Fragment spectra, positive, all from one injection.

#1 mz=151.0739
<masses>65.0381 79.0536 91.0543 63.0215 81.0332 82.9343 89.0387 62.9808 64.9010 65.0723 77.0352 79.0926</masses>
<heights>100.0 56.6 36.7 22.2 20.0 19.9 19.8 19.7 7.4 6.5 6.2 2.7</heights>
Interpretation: Ion formula C9H11O2+; adduct and structure open. (p = 0.94). Retention 10.2 min.
Fragment ions: 63.0215: C5H3+ loss of C4H8O2 | 65.0381: C5H5+ loss of C4H6O2 | 79.0536: C6H7+ loss of C3H4O2 | 81.0332: C5H5O+ loss of C4H6O | 89.0387: C7H5+ loss of C2H6O2 | 91.0543: C7H7+ loss of C2H4O2

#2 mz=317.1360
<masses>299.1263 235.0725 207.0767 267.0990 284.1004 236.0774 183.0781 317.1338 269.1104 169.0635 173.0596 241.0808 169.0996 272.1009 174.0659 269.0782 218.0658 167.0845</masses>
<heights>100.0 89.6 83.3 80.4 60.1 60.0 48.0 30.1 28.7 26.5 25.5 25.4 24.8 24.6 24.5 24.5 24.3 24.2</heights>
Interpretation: Likely formula C18H20O5 ([M+H]+, ion C18H21O5+). (p = 0.92). Retention 21.9 min.
Fragment ions: 167.0845: C13H11+ | 169.0635: C12H9O+ | 169.0996: C13H13+ | 174.0659: C11H10O2+• | 183.0781: C13H11O+ | 235.0725: C16H11O2+ loss of C2H10O3 | 267.0990: C17H15O3+ loss of CH6O2 | 269.0782: C16H13O4+ loss of C2H8O | 272.1009: C16H16O4+• | 284.1004: C17H16O4+• | 299.1263: C18H19O4+ loss of H2O | 317.1338: C18H21O5+ (precursor)

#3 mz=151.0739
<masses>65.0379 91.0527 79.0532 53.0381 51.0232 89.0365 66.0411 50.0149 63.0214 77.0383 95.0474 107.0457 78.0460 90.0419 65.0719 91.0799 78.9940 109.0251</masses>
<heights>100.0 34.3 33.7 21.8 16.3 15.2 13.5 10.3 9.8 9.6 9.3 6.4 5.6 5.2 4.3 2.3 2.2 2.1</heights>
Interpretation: Ion formula C9H11O2+; adduct and structure open. (p = 0.94). Retention 9.7 min.
Fragment ions: 50.0149: C4H2+• | 51.0232: C4H3+ | 53.0381: C4H5+ loss of C5H6O2 | 63.0214: C5H3+ loss of C4H8O2 | 65.0379: C5H5+ loss of C4H6O2 | 77.0383: C6H5+ loss of C3H6O2 | 79.0532: C6H7+ loss of C3H4O2 | 91.0527: C7H7+ loss of C2H4O2 | 95.0474: C6H7O+ loss of C3H4O

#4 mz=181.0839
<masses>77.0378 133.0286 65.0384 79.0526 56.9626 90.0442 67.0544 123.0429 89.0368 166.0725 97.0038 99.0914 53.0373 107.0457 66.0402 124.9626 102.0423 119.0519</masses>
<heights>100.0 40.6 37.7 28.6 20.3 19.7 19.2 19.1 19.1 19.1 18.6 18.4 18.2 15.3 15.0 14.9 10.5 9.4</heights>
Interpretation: Likely formula C10H12O3 ([M+H]+, ion C10H13O3+). (p = 0.90). Retention 18.9 min.
Fragment ions: 53.0373: C4H5+ | 65.0384: C5H5+ | 67.0544: C5H7+ | 77.0378: C6H5+ | 79.0526: C6H7+ | 89.0368: C7H5+ loss of C3H8O3 | 123.0429: C7H7O2+ loss of C3H6O

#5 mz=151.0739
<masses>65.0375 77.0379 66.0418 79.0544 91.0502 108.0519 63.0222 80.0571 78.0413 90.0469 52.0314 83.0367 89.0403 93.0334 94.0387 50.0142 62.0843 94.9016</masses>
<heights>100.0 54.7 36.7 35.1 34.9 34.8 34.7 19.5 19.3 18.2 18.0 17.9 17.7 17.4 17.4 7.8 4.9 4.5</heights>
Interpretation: Likely formula C9H10O2 ([M+H]+, ion C9H11O2+). (p = 0.93). Retention 9.9 min.
Chance of each structure for C9H10O2 [M+H]+: Acetoanisole, COc1ccc(C(C)=O)cc1 0.19 | something else 0.81
Fragment ions: 63.0222: C5H3+ loss of C4H8O2 | 65.0375: C5H5+ loss of C4H6O2 | 77.0379: C6H5+ loss of C3H6O2 | 79.0544: C6H7+ loss of C3H4O2 | 93.0334: C6H5O+ loss of C3H6O

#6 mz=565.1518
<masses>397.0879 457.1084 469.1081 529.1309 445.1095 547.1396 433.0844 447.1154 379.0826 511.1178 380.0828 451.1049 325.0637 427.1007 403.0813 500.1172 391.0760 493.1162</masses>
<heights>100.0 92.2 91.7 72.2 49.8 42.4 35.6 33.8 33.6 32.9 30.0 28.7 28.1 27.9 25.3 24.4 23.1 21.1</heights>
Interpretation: Schaftoside, O=c1cc(-c2ccc(O)cc2)oc2c(C3OCC(O)C(O)C3O)c(O)c(C3OC(CO)C(O)C(O)C3O)c(O)c12 or a close isomer (C26H28O14, [M+H]+). (p = 0.94). Retention 21.3 min.
Chance of each structure for C26H28O14 [M+H]+: Schaftoside, O=c1cc(-c2ccc(O)cc2)oc2c(C3OCC(O)C(O)C3O)c(O)c(C3OC(CO)C(O)C(O)C3O)c(O)c12 0.45 | Isoschaftoside, O=c1cc(-c2ccc(O)cc2)oc2c(C3OC(CO)C(O)C(O)C3O)c(O)c(C3OCC(O)C(O)C3O)c(O)c12 0.21 | Apigenin 6-C-glucoside 8-C-arabinoside, O=c1cc(-c2ccc(O)cc2)oc2c(C3OC(CO)C(O)C3O)c(O)c(C3OC(CO)C(O)C(O)C3O)c(O)c12 0.08 | O=c1c(C2OCC(O)C(O)C2O)c(-c2ccc(O)cc2)oc2cc(O)c(C3OC(CO)C(O)C(O)C3O)c(O)c12 0.06 | O=c1c(C2OCC(O)C(O)C2O)c(-c2ccc(O)cc2)oc2c(C3OC(CO)C(O)C(O)C3O)c(O)cc(O)c12 0.05 | something else 0.15
Fragment ions: 379.0826: C14H19O12+ | 397.0879: C21H17O8+ | 403.0813: C16H19O12+ | 427.1007: C22H19O9+ | 445.1095: C22H21O10+ | 451.1049: C17H23O14+ | 457.1084: C23H21O10+ | 469.1081: C24H21O10+ loss of C2H8O4 | 511.1178: C26H23O11+ loss of 3 H2O | 529.1309: C26H25O12+ loss of 2 H2O | 547.1396: C26H27O13+ loss of H2O

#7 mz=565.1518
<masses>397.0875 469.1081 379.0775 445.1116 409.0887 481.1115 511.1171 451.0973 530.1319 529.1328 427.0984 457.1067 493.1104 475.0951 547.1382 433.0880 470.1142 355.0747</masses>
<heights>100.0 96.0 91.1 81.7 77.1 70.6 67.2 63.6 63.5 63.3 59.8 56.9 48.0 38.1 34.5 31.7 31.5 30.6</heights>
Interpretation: Tentative: Schaftoside (C26H28O14, [M+H]+), Oc1c(C2OC(CO)C(O)C(O)C2O)c(O)c2c(=O)cc(-c3ccc(O)cc3)oc2c1C1OCC(O)C(O)C1O, or a close isomer. The isomer Isoschaftoside (O=c1cc(-c2ccc(O)cc2)oc2c(C3OC(CO)C(O)C(O)C3O)c(O)c(C3OCC(O)C(O)C3O)c(O)c12) fits about as well. Retention 21.0 min.
Fragment ions: 397.0875: C21H17O8+ | 427.0984: C22H19O9+ | 433.0880: C24H17O8+ | 445.1116: C22H21O10+ | 451.0973: C24H19O9+ | 469.1081: C24H21O10+ loss of C2H8O4 | 481.1115: C25H21O10+ loss of CH8O4 | 493.1104: C26H21O10+ loss of H8O4 | 529.1328: C26H25O12+ loss of 2 H2O

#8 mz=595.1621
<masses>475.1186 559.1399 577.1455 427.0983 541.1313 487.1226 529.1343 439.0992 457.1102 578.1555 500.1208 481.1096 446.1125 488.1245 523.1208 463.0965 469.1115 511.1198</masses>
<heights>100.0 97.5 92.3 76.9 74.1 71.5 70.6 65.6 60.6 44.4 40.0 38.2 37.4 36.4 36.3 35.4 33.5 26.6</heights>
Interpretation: Ion formula C27H31O15+; adduct and structure open. (p = 1.00). Retention 21.2 min.
Fragment ions: 427.0983: C22H19O9+ | 457.1102: C23H21O10+ | 463.0965: C25H19O9+ | 469.1115: C24H21O10+ | 475.1186: C23H23O11+ | 481.1096: C25H21O10+ | 487.1226: C24H23O11+ | 488.1245: C24H24O11+• | 511.1198: C26H23O11+ loss of CH8O4 | 523.1208: C27H23O11+ loss of H8O4 | 541.1313: C27H25O12+ loss of 3 H2O | 559.1399: C27H27O13+ loss of 2 H2O | 578.1555: C27H30O14+•

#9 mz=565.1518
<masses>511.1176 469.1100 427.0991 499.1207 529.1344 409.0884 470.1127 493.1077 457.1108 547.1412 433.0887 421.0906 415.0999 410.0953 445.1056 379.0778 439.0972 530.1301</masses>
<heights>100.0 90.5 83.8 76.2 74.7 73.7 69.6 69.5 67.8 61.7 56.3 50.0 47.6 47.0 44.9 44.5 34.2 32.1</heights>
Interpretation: Isoschaftoside, O=c1cc(-c2ccc(O)cc2)oc2c(C3OC(CO)C(O)C(O)C3O)c(O)c(C3OCC(O)C(O)C3O)c(O)c12 or a close isomer (C26H28O14, [M+H]+). (p = 0.97). Retention 21.0 min.
Fragment ions: 410.0953: C22H18O8+• | 415.0999: C21H19O9+ | 421.0906: C23H17O8+ | 427.0991: C22H19O9+ | 433.0887: C24H17O8+ | 439.0972: C23H19O9+ | 457.1108: C23H21O10+ | 469.1100: C24H21O10+ loss of C2H8O4 | 493.1077: C26H21O10+ loss of H8O4 | 499.1207: C25H23O11+ loss of CH6O3 | 511.1176: C26H23O11+ loss of 3 H2O | 547.1412: C26H27O13+ loss of H2O

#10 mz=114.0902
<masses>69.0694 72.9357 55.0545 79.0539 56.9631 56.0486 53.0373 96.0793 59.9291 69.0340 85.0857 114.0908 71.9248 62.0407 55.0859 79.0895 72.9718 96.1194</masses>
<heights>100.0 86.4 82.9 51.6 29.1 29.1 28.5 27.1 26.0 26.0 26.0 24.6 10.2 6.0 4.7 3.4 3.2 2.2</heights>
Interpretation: Ion formula C6H12NO+; adduct and structure open. (p = 0.99). Retention 22.8 min.
Fragment ions: 53.0373: C4H5+ loss of C2H7NO | 55.0545: C4H7+ loss of C2H5NO | 56.0486: C3H6N+ loss of C3H6O | 69.0694: C5H9+ loss of CH3NO | 79.0539: C6H7+ loss of H2O + NH3 | 96.0793: C6H10N+ loss of H2O | 114.0908: C6H12NO+ (precursor)

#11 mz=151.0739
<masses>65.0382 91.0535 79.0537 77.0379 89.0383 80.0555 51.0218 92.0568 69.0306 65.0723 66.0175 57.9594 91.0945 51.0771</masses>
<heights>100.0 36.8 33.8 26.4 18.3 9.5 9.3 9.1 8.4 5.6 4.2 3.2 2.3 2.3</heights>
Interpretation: Ion formula C9H11O2+; adduct and structure open. (p = 0.94). Retention 9.8 min.
Fragment ions: 51.0218: C4H3+ | 65.0382: C5H5+ loss of C4H6O2 | 77.0379: C6H5+ loss of C3H6O2 | 79.0537: C6H7+ loss of C3H4O2 | 89.0383: C7H5+ loss of C2H6O2 | 91.0535: C7H7+ loss of C2H4O2

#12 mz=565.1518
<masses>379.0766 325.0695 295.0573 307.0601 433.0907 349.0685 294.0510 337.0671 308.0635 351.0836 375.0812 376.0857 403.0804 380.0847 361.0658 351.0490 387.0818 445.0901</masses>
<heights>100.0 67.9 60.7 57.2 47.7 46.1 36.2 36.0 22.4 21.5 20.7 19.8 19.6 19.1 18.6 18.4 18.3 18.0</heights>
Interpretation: Formula C26H28O14, ion [M+H]+. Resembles Schaftoside (O=c1cc(-c2ccc(O)cc2)oc2c(C3OCC(O)C(O)C3O)c(O)c(C3OC(CO)C(O)C(O)C3O)c(O)c12) but not peak for peak; possibly an isomer. Alternative with the same formula: Isoschaftoside (O=c1cc(-c2ccc(O)cc2)oc2c(C3OC(CO)C(O)C(O)C3O)c(O)c(C3OCC(O)C(O)C3O)c(O)c12). Retention 21.0 min.
Fragment ions: 294.0510: C17H10O5+• | 295.0573: C17H11O5+ | 325.0695: C18H13O6+ | 337.0671: C19H13O6+ | 351.0836: C20H15O6+ | 380.0847: C21H16O7+• | 387.0818: C23H15O6+ | 403.0804: C23H15O7+ | 433.0907: C24H17O8+ | 445.0901: C25H17O8+

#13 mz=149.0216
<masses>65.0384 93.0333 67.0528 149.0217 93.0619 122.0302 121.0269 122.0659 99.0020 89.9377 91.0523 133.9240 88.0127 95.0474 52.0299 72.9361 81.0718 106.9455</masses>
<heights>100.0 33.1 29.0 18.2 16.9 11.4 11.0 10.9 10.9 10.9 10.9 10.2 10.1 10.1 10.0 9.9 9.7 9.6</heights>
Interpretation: Ion formula C8H5O3+; adduct and structure open. (p = 0.99). Retention 16.7 min.
Fragment ions: 65.0384: C5H5+ loss of C3O3 | 93.0333: C6H5O+ loss of C2O2 | 121.0269: C7H5O2+ loss of CO | 149.0217: C8H5O3+ (precursor)

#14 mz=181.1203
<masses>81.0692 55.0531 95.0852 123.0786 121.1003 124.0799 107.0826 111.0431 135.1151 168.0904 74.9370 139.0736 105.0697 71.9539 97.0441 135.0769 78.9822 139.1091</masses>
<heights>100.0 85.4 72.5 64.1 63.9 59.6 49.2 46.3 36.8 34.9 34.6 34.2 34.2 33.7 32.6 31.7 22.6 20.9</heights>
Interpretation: Ion formula C11H17O2+; adduct and structure open. (p = 0.99). Retention 26.1 min.
Chance of each structure for C11H16O2 [M+H]+: Dihydroactinidiolide, CC1(C)CCCC2(C)OC(=O)C=C12 0.31 | 3a,6,6-trimethyl-4,5-dihydro-3H-1-benzofuran-2-one, CC1(C)C=C2OC(=O)CC2(C)CC1 0.06 | 3a,5,6-trimethyl-3,4,7,7a-tetrahydro-2-benzofuran-1-one, CC1=C(C)CC2(C)COC(=O)C2C1 0.05 | 10,10-dimethyl-4-oxatricyclo[5.2.1.01,5]decan-3-one, CC1(C)C2CCC13CC(=O)OC3C2 0.04 | something else 0.54
Fragment ions: 55.0531: C4H7+ | 81.0692: C6H9+ | 95.0852: C7H11+ loss of C4H6O2 | 105.0697: C8H9+ loss of C3H8O2 | 111.0431: C6H7O2+ loss of C5H10 | 121.1003: C9H13+ loss of C2H4O2 | 123.0786: C8H11O+ loss of C3H6O | 135.1151: C10H15+ loss of CH2O2 | 139.0736: C8H11O2+ loss of C3H6

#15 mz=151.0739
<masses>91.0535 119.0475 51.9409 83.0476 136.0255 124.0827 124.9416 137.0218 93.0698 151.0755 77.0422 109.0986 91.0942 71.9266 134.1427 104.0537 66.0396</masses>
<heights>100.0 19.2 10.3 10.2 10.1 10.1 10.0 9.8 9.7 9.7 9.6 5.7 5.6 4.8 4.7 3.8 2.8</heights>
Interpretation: Ion formula C9H11O2+; adduct and structure open. (p = 0.99). Retention 10.4 min.
Fragment ions: 83.0476: C5H7O+ loss of C4H4O | 91.0535: C7H7+ loss of C2H4O2 | 93.0698: C7H9+ loss of C2H2O2 | 119.0475: C8H7O+ loss of CH4O | 151.0755: C9H11O2+ (precursor)

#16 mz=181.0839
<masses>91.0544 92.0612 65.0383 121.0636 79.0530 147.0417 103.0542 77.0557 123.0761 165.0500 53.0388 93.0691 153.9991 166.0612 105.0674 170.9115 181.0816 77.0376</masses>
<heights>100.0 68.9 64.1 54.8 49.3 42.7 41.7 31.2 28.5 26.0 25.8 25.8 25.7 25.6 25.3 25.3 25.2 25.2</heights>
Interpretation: Likely formula C10H12O3 ([M+H]+, ion C10H13O3+). (p = 0.91). Retention 18.9 min.
Fragment ions: 53.0388: C4H5+ | 65.0383: C5H5+ | 77.0376: C6H5+ | 79.0530: C6H7+ | 91.0544: C7H7+ loss of C3H6O3 | 92.0612: C7H8+• | 93.0691: C7H9+ loss of C3H4O3 | 103.0542: C8H7+ loss of C2H6O3 | 121.0636: C8H9O+ loss of C2H4O2 | 166.0612: C9H10O3+•

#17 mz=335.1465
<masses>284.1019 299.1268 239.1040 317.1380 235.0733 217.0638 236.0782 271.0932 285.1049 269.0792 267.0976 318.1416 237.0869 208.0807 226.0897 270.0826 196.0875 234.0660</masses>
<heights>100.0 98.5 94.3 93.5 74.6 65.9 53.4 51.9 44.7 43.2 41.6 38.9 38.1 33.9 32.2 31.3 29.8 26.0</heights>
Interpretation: Likely formula C18H22O6 ([M+H]+, ion C18H23O6+). (p = 0.98). Retention 21.9 min.
Chance of each structure for C18H22O6 [M+H]+: COc1cc(CCO)cc(-c2cc(CCO)cc(OC)c2O)c1O 0.30 | COc1cc(CCc2cc(CO)c(O)c(OC)c2)cc(CO)c1O 0.11 | COc1cc(C(C)O)cc(-c2cc(C(C)O)cc(OC)c2O)c1O 0.07 | something else 0.52
Fragment ions: 196.0875: C14H12O+• | 217.0638: C16H9O+ | 234.0660: C16H10O2+• | 235.0733: C16H11O2+ | 239.1040: C16H15O2+ loss of C2H8O4 | 267.0976: C17H15O3+ loss of CH8O3 | 269.0792: C16H13O4+ loss of C2H10O2 | 271.0932: C16H15O4+ loss of C2H8O2 | 284.1019: C17H16O4+• | 299.1268: C18H19O4+ loss of 2 H2O

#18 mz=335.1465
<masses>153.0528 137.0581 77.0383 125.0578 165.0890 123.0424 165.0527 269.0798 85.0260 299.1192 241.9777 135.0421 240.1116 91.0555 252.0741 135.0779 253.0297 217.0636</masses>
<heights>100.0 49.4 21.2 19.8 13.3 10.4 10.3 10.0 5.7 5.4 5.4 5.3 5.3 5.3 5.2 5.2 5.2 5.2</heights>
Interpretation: Likely formula C18H22O6 ([M+H]+, ion C18H23O6+). (p = 0.93). Retention 22.3 min.
Fragment ions: 77.0383: C6H5+ | 123.0424: C7H7O2+ | 125.0578: C7H9O2+ | 135.0421: C8H7O2+ | 137.0581: C8H9O2+ | 153.0528: C8H9O3+ | 165.0527: C9H9O3+ | 165.0890: C10H13O2+ | 217.0636: C16H9O+ | 269.0798: C16H13O4+ loss of C2H10O2

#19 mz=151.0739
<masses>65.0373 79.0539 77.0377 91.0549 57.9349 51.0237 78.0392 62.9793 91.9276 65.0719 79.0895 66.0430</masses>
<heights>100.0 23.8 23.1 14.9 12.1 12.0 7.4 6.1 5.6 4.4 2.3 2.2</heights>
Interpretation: Ion formula C9H11O2+; adduct and structure open. (p = 0.94). Retention 10.1 min.
Fragment ions: 65.0373: C5H5+ loss of C4H6O2 | 77.0377: C6H5+ loss of C3H6O2 | 79.0539: C6H7+ loss of C3H4O2

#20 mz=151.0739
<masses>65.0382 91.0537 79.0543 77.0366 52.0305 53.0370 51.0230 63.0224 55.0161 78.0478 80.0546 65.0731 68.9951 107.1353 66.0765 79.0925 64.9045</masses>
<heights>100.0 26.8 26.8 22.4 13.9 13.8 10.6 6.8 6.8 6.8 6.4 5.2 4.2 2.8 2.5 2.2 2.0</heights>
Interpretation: Ion formula C9H11O2+; adduct and structure open. (p = 0.94). Retention 9.7 min.
Fragment ions: 51.0230: C4H3+ | 63.0224: C5H3+ loss of C4H8O2 | 65.0382: C5H5+ loss of C4H6O2 | 79.0543: C6H7+ loss of C3H4O2 | 91.0537: C7H7+ loss of C2H4O2

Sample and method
Species: Brachypodium distachyon and Pseudomonas fluorescens
Instrument: 6520 Quadrupole Time-of-Flight LC/MS
Preparation in this study: Nutrient solution centrifuged, 1.6 mL dried and redissolved in 100 uL water; 20 uL injected on C18 (Hypersil Gold AQ) column, water/acetonitrile formic acid gradient, Agilent 6520 qTOF, positive mode, m/z 100-1500.
Strain: Bd21 and SBW25
Material: plant growth solution
Study: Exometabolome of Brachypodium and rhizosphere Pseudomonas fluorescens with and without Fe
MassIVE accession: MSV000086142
